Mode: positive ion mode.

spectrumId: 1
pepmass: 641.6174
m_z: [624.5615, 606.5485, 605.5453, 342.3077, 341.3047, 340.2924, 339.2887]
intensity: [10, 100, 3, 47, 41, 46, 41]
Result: Unknown. Retention time: 511 s.

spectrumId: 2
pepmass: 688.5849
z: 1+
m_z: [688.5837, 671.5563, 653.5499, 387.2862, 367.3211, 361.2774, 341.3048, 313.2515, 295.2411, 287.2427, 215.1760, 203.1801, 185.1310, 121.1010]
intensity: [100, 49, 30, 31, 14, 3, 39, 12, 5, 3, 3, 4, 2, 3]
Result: diacylglycerol; DG 40:5; C43H74O5; [M+NH4]+. Retention time: 494 s.
Peak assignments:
- 121.1010: C9H13+
- 203.1801: C15H23+
- 295.2411: C22H31+
- 313.2515: C22H33O+
- 341.3048: C21H41O3+
- 367.3211: C23H43O3+
- 653.5499: C43H73O4+
- 671.5563: C43H75O5+
- 688.5837: C43H78NO5+ precursor

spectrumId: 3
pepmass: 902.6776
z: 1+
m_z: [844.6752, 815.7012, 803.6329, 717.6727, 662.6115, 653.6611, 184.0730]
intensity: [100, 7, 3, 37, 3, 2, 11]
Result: Lipid: PS 44:1 (C50H96NO10P, [M+H]+). Retention time: 510 s.
Peak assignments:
- 844.6752: C48H95NO8P+

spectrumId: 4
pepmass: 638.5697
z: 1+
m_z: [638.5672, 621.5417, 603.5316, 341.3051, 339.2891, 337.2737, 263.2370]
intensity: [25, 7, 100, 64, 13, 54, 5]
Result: [M+NH4]+ of DG 18:0_18:2, C39H72O5 (rule-based lipid annotation). Chain lengths come from the fragments; sn-positions and double-bond positions are open. Retention time: 494 s.
Peak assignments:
- 263.2370: C18H31O+
- 337.2737: C21H37O3+
- 339.2891: C21H39O3+
- 341.3051: C21H41O3+
- 603.5316: C39H71O4+
- 621.5417: C39H73O5+
- 638.5672: C39H76NO5+ precursor

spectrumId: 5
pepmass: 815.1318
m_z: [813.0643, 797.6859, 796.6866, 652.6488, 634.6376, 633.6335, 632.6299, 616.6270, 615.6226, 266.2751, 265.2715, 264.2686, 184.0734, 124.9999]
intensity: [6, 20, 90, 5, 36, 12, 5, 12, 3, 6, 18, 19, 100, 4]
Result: No confident match or formula. Retention time: 507 s.

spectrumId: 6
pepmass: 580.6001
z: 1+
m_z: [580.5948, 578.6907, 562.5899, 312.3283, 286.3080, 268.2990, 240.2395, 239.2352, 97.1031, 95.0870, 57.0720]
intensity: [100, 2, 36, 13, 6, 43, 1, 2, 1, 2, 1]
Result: Likely formula C38H77NO2 ([M+H]+, ion C38H78NO2+). Estimated probability 0.97. Retention time: 514 s.
Peak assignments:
- 239.2352: C16H31O+
- 268.2990: C18H38N+
- 312.3283: C20H42NO+
- 562.5899: C38H76NO+

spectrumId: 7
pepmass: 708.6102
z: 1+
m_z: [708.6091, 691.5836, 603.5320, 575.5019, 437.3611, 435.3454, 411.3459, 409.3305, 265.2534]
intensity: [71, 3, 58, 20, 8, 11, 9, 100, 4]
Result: C43H78O6, [M+NH4]+: TG 40:2 or an isomer (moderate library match). Only the total of carbons and double bonds is known. Retention time: 537 s.
Peak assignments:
- 265.2534: C18H33O+
- 409.3305: C25H45O4+
- 435.3454: C27H47O4+
- 437.3611: C27H49O4+
- 575.5019: C37H67O4+
- 603.5320: C39H71O4+
- 691.5836: C43H79O6+
- 708.6091: C43H82NO6+ precursor

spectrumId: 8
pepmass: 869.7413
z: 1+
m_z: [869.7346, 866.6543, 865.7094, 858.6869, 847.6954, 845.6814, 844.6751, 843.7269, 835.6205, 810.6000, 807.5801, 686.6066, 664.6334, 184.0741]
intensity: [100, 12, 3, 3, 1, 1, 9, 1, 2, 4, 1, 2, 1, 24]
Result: sphingomyelin; SM 46:2;O2; C51H101N2O6P; [M+H]+. Sum composition; the individual chains are not resolved. Retention time: 543 s.
Peak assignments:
- 184.0741: C5H15NO4P+
- 843.7269: C49H100N2O6P+

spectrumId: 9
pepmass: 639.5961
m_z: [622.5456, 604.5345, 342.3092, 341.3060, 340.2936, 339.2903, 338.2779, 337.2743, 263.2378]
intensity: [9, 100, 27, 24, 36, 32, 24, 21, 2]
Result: Unknown. Retention time: 488 s.

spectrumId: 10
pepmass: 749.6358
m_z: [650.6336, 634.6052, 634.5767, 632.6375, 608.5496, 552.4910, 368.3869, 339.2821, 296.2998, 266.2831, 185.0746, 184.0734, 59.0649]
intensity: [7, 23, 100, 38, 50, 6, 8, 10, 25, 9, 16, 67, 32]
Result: No confident match or formula. Retention time: 542 s.

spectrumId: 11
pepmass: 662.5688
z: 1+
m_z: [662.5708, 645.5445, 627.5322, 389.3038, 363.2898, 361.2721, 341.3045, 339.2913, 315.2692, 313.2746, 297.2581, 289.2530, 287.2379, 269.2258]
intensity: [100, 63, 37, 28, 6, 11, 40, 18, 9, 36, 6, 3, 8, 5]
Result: diacylglycerol; DG 38:4; C41H72O5; [M+NH4]+. Retention time: 481 s.
Peak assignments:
- 269.2258: C20H29+
- 287.2379: C20H31O+
- 289.2530: C20H33O+
- 297.2581: C22H33+
- 313.2746: C19H37O3+
- 315.2692: C22H35O+
- 339.2913: C21H39O3+
- 341.3045: C21H41O3+
- 361.2721: C23H37O3+
- 363.2898: C23H39O3+
- 389.3038: C25H41O3+
- 627.5322: C41H71O4+
- 645.5445: C41H73O5+
- 662.5708: C41H76NO5+ precursor

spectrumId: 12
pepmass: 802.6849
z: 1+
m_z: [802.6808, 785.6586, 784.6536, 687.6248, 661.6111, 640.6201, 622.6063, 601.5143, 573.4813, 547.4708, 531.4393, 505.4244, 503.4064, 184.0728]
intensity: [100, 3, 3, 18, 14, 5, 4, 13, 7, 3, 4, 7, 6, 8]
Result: The ion is best explained as C50H92NO6+. Retention time: 578 s.
Peak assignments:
- 503.4064: C32H55O4+
- 505.4244: C32H57O4+
- 531.4393: C34H59O4+
- 547.4708: C35H63O4+
- 640.6201: C40H82NO4+
- 661.6111: C43H81O4+
- 687.6248: C45H83O4+

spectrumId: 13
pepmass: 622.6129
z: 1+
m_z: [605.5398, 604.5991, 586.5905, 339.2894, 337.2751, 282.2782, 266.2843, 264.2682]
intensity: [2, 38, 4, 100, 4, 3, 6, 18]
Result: Likely formula C40H79NO3 ([M+H]+, ion C40H80NO3+). Class: Sphingolipids. Estimated probability 0.98. Retention time: 514 s.
Peak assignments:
- 264.2682: C18H34N+
- 266.2843: C18H36N+
- 339.2894: C21H39O3+
- 604.5991: C40H78NO2+

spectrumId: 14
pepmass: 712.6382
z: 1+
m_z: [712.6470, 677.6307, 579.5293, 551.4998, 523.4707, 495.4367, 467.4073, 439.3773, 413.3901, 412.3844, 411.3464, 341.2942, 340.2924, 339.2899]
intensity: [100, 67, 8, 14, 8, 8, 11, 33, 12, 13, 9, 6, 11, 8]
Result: The ion is C43H86NO6+. Estimated probability 0.98. Retention time: 573 s.
Peak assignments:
- 339.2899: C21H39O3+
- 411.3464: C25H47O4+
- 439.3773: C27H51O4+
- 467.4073: C29H55O4+
- 523.4707: C33H63O4+
- 551.4998: C35H67O4+
- 712.6470: C43H86NO6+ precursor

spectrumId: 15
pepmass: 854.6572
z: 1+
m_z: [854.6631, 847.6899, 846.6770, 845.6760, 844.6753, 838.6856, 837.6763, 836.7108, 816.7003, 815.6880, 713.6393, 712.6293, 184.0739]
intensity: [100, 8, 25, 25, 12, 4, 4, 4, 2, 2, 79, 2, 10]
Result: The ion is C49H93NO8P+. Estimated probability 0.91. Retention time: 520 s.
Peak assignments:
- 184.0739: C5H15NO4P+
- 854.6631: C49H93NO8P+ precursor

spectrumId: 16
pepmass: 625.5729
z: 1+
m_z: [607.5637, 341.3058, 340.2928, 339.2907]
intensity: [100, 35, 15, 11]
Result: Ion formula probably C39H77O5+. Retention time: 532 s.
Peak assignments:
- 339.2907: C21H39O3+
- 341.3058: C21H41O3+
- 607.5637: C39H75O4+

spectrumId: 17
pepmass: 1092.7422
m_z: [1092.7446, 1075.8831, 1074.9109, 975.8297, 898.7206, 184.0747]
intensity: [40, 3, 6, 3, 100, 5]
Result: No annotation. Retention time: 567 s.

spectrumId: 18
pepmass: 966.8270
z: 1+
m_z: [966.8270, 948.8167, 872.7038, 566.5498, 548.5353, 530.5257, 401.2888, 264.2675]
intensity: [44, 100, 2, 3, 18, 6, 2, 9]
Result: Likely formula C58H111NO9 ([M+H]+, ion C58H112NO9+). Estimated probability 0.97. Retention time: 561 s.
Peak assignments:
- 264.2675: C18H34N+
- 948.8167: C58H110NO8+
- 966.8270: C58H112NO9+ precursor
Structure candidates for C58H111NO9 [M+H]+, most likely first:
- CCCCCCCCCCCCCC=CC(O)C(COC1OC(CO)C(O)C(O)C1OC(=O)CCCCCCCCCCCCCCC)NC(=O)CCCCCCCCCCCCCCCCC (in silico) 0.17
- CCCCCCCCCCCCCC=CC(O)C(COC1OC(COC(=O)CCCCCCCCCCCCCCC)C(O)C(O)C1O)NC(=O)CCCCCCCCCCCCCCCCC (in silico) 0.03
- not listed 0.80

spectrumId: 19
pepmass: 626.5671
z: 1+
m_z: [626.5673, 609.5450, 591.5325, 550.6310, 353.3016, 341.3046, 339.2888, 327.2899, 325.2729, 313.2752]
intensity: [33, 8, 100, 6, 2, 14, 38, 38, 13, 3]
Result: [M+NH4]+ of DG 35:1, C38H72O5 (rule-based lipid annotation). Retention time: 499 s.
Peak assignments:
- 325.2729: C20H37O3+
- 327.2899: C20H39O3+
- 339.2888: C21H39O3+
- 341.3046: C21H41O3+
- 591.5325: C38H71O4+
- 609.5450: C38H73O5+
- 626.5673: C38H76NO5+ precursor

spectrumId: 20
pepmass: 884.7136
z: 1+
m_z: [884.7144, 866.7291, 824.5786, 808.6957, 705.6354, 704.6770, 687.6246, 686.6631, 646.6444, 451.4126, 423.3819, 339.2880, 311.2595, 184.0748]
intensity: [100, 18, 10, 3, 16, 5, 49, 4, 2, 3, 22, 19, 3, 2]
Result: [M+NH4]+ of MGDG 18:1_24:1, C51H94O10 (rule-based lipid annotation). Chain lengths come from the fragments; sn-positions and double-bond positions are open. Retention time: 522 s.
Peak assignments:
- 311.2595: C19H35O3+
- 339.2880: C21H39O3+
- 423.3819: C27H51O3+
- 451.4126: C29H55O3+
- 687.6246: C45H83O4+
- 705.6354: C45H85O5+
- 884.7144: C51H98NO10+ precursor

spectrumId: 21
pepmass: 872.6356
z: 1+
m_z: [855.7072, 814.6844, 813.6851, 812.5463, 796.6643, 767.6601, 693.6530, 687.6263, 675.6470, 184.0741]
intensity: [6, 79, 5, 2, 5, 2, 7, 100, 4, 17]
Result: PS 42:2, C48H90NO10P, [M+H]+; phosphatidylserine by its class-specific fragments. Sum composition; the individual chains are not resolved. Retention time: 482 s.
Peak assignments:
- 687.6263: C45H83O4+

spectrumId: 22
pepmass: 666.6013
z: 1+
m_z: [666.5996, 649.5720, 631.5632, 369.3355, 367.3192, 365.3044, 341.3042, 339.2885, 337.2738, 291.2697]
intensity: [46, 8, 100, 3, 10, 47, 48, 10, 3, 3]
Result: DG 18:0_20:2, C41H76O5, [M+NH4]+; diacylglycerol by its class-specific fragments. Chain lengths come from the fragments; sn-positions and double-bond positions are open. Retention time: 517 s.
Peak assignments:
- 339.2885: C21H39O3+
- 341.3042: C21H41O3+
- 365.3044: C23H41O3+
- 367.3192: C23H43O3+
- 631.5632: C41H75O4+
- 649.5720: C41H77O5+
- 666.5996: C41H80NO5+ precursor

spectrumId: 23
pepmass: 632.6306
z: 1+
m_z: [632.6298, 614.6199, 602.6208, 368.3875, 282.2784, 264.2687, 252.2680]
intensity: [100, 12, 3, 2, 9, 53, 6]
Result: The ion is C42H82NO2+. Class: Sphingolipids. Estimated probability 1.00. Retention time: 506 s.
Peak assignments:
- 252.2680: C17H34N+
- 264.2687: C18H34N+
- 282.2784: C18H36NO+
- 602.6208: C41H80NO+
- 614.6199: C42H80NO+
- 632.6298: C42H82NO2+ precursor

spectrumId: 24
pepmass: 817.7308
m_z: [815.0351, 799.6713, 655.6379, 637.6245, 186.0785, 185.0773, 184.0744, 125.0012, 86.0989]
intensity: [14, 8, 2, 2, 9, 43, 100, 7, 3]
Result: No confident match or formula. Retention time: 487 s.

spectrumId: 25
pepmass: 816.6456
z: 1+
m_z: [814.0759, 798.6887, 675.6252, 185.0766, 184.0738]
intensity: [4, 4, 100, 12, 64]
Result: The ion is best explained as C46H91NO8P+. Retention time: 530 s.
Peak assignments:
- 184.0738: C5H15NO4P+
- 675.6252: C44H83O4+

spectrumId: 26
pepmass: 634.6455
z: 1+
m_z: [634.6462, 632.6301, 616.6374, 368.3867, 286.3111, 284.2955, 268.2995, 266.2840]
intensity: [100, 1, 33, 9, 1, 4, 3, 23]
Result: The ion is C42H84NO2+. Estimated probability 1.00. Retention time: 542 s.
Peak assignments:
- 266.2840: C18H36N+
- 268.2995: C18H38N+
- 284.2955: C18H38NO+
- 368.3867: C24H50NO+
- 616.6374: C42H82NO+
- 634.6462: C42H84NO2+ precursor

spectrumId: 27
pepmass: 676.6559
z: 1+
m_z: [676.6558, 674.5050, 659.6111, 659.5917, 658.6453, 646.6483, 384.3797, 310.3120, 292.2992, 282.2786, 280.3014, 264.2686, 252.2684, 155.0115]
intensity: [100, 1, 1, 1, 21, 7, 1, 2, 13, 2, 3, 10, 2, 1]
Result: Level 3: Cer 44:2;O2 | C44H85NO3 | [M+H]+. Retention time: 521 s.
Peak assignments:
- 252.2684: C17H34N+
- 264.2686: C18H34N+
- 280.3014: C19H38N+
- 282.2786: C18H36NO+
- 292.2992: C20H38N+
- 310.3120: C20H40NO+
- 646.6483: C43H84NO2+
- 658.6453: C44H84NO2+
- 676.6558: C44H86NO3+ precursor

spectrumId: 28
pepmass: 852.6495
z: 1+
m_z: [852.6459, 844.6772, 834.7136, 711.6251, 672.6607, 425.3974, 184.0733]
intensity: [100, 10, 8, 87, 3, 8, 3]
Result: The ion is C49H91NO8P+. Class: Glycerophospholipids. Estimated probability 0.97. Retention time: 519 s.
Peak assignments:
- 425.3974: C27H53O3+
- 711.6251: C47H83O4+
- 852.6459: C49H91NO8P+ precursor

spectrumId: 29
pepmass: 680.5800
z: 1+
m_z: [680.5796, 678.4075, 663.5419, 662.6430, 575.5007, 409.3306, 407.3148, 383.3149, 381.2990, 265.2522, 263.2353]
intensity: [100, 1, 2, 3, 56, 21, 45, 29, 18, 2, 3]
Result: Likely formula C41H74O6 ([M+NH4]+, ion C41H78NO6+). Estimated probability 0.98. Retention time: 515 s.
Peak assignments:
- 263.2353: C18H31O+
- 381.2990: C23H41O4+
- 383.3149: C23H43O4+
- 407.3148: C25H43O4+
- 409.3306: C25H45O4+
- 575.5007: C37H67O4+
- 680.5796: C41H78NO6+ precursor

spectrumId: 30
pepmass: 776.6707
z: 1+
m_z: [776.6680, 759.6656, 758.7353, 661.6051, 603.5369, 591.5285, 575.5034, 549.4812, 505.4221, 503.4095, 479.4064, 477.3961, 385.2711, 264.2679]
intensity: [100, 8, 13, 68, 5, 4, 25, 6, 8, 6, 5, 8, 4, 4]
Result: Precursor ion composition C48H90NO6+; no structure assigned. Retention time: 578 s.
Peak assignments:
- 264.2679: C18H34N+
- 385.2711: C25H37O3+
- 477.3961: C30H53O4+
- 479.4064: C30H55O4+
- 503.4095: C32H55O4+
- 505.4221: C32H57O4+
- 575.5034: C37H67O4+
- 603.5369: C39H71O4+
- 776.6680: C48H90NO6+ precursor

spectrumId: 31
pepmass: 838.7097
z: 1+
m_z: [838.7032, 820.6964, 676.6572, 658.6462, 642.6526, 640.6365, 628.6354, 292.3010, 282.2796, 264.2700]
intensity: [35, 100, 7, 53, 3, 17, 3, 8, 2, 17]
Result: Likely formula C50H95NO8 ([M+H]+, ion C50H96NO8+). Class: Sphingolipids. Estimated probability 0.99. Retention time: 503 s.
Peak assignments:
- 264.2700: C18H34N+
- 292.3010: C20H38N+
- 658.6462: C44H84NO2+
- 676.6572: C44H86NO3+
- 820.6964: C50H94NO7+

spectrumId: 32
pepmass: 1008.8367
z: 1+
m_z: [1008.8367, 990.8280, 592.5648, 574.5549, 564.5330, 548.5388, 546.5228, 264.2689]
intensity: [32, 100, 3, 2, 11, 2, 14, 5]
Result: Likely formula C60H113NO10 ([M+H]+, ion C60H114NO10+). Class: Sphingolipids. Estimated probability 0.98. Retention time: 554 s.
Peak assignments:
- 264.2689: C18H34N+
- 564.5330: C36H70NO3+
- 990.8280: C60H112NO9+
- 1008.8367: C60H114NO10+ precursor
Structure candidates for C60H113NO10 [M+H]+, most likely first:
- CCCCCCC=CCCCCCCCCCC(=O)OC1C(OCC(NC(=O)C(O)CCCCCCCCCCCCCCCC)C(O)C=CCCCCCCCCCCCCC)OC(CO)C(O)C1O 0.50
- not listed 0.50

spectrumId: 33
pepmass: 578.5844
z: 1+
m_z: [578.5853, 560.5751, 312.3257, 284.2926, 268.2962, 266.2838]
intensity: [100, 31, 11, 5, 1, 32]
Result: The ion is C38H76NO2+. Estimated probability 1.00. Retention time: 491 s.
Peak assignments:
- 266.2838: C18H36N+
- 284.2926: C18H38NO+
- 312.3257: C20H42NO+
- 560.5751: C38H74NO+
- 578.5853: C38H76NO2+ precursor

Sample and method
Organism: Mus musculus
Method: QTOF positive mode
Material: sciatic nerve
Genotype: wild type
Time: 36 weeks of age
Treatment: control diet
Strain: BKS (C57BLKS/J)
Title: Metabolomics Workbench ST000780 - GNPS - High fat diet and sciatic nerves functions
